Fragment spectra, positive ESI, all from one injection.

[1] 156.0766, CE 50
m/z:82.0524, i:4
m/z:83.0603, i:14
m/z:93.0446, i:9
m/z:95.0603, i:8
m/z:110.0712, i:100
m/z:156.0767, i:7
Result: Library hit: histidine; C6H9N3O2; [M+H]+; NC(Cc1cnc[nH]1)C(=O)O. Elutes at 10.2 min.
Peak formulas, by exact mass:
  m/z 156.0767 precursor
  m/z 110.0712 C5H8N3+ histidine immonium
  m/z 95.0603 C5H7N2+
  m/z 93.0446 C5H5N2+
  m/z 83.0603 C4H7N2+ (*Cc1cnc[nH]1)

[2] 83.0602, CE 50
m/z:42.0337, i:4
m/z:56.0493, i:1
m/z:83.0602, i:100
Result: Ion formula C4H7N2+; adduct and structure open. May be an in-source fragment. Estimated probability 0.99. Elutes at 10.2 min.
Peak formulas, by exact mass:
  m/z 83.0602 precursor
  m/z 56.0493 C3H6N+
  m/z 42.0337 C2H4N+

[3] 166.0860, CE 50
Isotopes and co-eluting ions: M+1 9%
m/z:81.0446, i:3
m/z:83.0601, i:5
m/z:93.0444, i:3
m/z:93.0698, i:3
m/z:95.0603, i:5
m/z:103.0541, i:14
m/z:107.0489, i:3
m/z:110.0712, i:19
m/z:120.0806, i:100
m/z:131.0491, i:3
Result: C9H12NO2+; most likely C9H11NO2 as [M+H]+. No structure assigned. Estimated probability 1.00. Elutes at 10.2 min.
Structure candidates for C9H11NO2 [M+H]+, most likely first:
  Phenylalanine, NC(Cc1ccccc1)C(=O)O, p=0.37
  none of these, p=0.63
Peak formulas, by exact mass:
  m/z 120.0806 C8H10N+
  m/z 103.0541 C8H7+

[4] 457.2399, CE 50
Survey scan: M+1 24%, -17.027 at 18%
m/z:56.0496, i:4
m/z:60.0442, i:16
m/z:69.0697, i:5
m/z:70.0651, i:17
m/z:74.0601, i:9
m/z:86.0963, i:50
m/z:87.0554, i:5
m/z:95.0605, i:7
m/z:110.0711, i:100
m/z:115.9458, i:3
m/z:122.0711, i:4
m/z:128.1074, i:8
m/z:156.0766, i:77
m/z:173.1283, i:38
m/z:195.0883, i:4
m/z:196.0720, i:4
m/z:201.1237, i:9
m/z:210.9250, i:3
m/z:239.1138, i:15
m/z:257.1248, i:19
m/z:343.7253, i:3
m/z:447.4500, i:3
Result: C19H33N6O7+; most likely C19H32N6O7 as [M+H]+. No structure assigned. Estimated probability 1.00. Elutes at 10.2 min.
Structure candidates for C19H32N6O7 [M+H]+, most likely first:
  CC(C)CC(NC(=O)C(N)CO)C(=O)NC(C(=O)NC(Cc1cnc[nH]1)C(=O)O)C(C)O (in silico), p=0.07
  CCC(C)C(NC(=O)C(N)CO)C(=O)NC(C(=O)NC(Cc1cnc[nH]1)C(=O)O)C(C)O (in silico), p=0.06
  none of these, p=0.87
Peak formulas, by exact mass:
  m/z 257.1248 C10H17N4O4+
  m/z 239.1138 C10H15N4O3+
  m/z 201.1237 C9H17N2O3+
  m/z 195.0883 C8H11N4O2+
  m/z 173.1283 C8H17N2O2+
  m/z 156.0766 C6H10N3O2+
  m/z 128.1074 C7H14NO+
  m/z 122.0711 C6H8N3+
  m/z 110.0711 C5H8N3+
  m/z 95.0605 C5H7N2+
  m/z 87.0554 C3H7N2O+
  m/z 86.0963 C5H12N+
  m/z 74.0601 C3H8NO+
  m/z 70.0651 C4H8N+
  m/z 69.0697 C5H9+
  m/z 60.0442 C2H6NO+
  m/z 56.0496 C3H6N+

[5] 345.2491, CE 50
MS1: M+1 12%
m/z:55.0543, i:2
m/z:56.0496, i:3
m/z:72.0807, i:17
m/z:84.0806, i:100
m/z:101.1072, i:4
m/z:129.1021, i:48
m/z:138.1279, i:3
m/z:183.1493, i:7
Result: C16H33N4O4+; most likely C16H32N4O4 as [M+H]+. No structure assigned. Estimated probability 0.99. Elutes at 10.2 min.
Structure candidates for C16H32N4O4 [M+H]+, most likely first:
  Lys-Val-Val, CC(C)C(NC(=O)C(NC(=O)C(N)CCCCN)C(C)C)C(=O)O, p=0.30
  Val-Lys-Val, CC(C)C(N)C(=O)NC(CCCCN)C(=O)NC(C(=O)O)C(C)C, p=0.04
  none of these, p=0.66
Peak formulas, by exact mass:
  m/z 183.1493 C10H19N2O+
  m/z 129.1021 C6H13N2O+
  m/z 84.0806 C5H10N+
  m/z 72.0807 C4H10N+

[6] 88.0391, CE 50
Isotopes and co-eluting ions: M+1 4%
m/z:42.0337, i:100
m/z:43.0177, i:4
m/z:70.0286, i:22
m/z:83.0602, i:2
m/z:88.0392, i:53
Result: C3H6NO2+; most likely C3H5NO2 as [M+H]+. No structure assigned. Estimated probability 0.95. Elutes at 10.2 min.
Structure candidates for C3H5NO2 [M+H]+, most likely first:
  Dehydroalanine, C=C(N)C(=O)O, p=0.22
  aziridine-2-carboxylic acid, O=C(O)C1CN1, p=0.07
  none of these, p=0.71
Peak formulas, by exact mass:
  m/z 88.0392 precursor
  m/z 70.0286 C3H4NO+
  m/z 42.0337 C2H4N+

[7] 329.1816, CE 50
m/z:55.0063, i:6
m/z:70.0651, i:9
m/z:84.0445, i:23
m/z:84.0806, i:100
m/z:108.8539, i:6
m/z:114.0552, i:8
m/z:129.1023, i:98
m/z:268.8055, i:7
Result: Ion formula C14H25N4O5+; adduct and structure open. Estimated probability 0.96. Elutes at 10.2 min.
Peak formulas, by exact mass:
  m/z 129.1023 C6H13N2O+
  m/z 114.0552 C5H8NO2+
  m/z 84.0806 C5H10N+
  m/z 84.0445 C4H6NO+
  m/z 70.0651 C4H8N+

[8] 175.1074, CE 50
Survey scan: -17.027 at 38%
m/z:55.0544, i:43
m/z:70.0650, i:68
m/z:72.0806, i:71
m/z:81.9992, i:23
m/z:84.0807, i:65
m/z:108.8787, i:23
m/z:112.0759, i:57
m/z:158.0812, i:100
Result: C7H15N2O3+; most likely C7H14N2O3 as [M+H]+. No structure assigned. Likely class: Carboxylic acids and derivatives. Estimated probability 0.73. Elutes at 10.3 min.
Peak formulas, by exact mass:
  m/z 158.0812 C7H12NO3+
  m/z 112.0759 C6H10NO+
  m/z 84.0807 C5H10N+
  m/z 72.0806 C4H10N+
  m/z 70.0650 C4H8N+
  m/z 55.0544 C4H7+

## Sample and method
Organism or sample type: Escherichia coli
Mass spectrometer: Thermo Orbitrap Exploris 240
Sample metadata: dose: 4x MIC; material: culture supernatant; strain: clinical isolate; time: 0 h
Study: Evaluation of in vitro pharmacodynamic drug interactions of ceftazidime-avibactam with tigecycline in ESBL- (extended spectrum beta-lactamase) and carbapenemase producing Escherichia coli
